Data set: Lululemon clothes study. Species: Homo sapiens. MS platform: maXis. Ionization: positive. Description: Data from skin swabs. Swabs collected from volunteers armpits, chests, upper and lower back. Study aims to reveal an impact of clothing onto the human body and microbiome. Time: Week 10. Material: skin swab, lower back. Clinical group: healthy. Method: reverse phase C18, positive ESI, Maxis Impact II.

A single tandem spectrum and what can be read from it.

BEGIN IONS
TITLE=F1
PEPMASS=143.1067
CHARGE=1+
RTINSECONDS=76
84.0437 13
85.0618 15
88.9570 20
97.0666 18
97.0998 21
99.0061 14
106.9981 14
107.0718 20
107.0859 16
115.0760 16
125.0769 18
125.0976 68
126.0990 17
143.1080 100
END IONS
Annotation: Likely formula C8H14O2 ([M+H]+, ion C8H15O2+). Confidence 0.91.
Peak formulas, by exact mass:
97.0666 C6H9O+ loss of C2H6O
97.0998 C7H13+ loss of CH2O2
107.0859 C8H11+ loss of 2 H2O
115.0760 C6H11O2+ loss of C2H4
125.0976 C8H13O+ loss of H2O
143.1080 C8H15O2+ precursor
Possible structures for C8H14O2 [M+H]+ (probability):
CCCC1CCCC(=O)O1, p=29%
4,6-dimethyloxepan-2-one, CC1COC(=O)CC(C)C1, p=12%
4-ethyl-6-methyloxan-2-one, CCC1CC(=O)OC(C)C1, p=9%
gamma-Octanolactone, CCCCC1CCC(=O)O1, p=5%
7-ethyloxepan-2-one, CCC1CCCCC(=O)O1, p=3%
not listed, p=42%
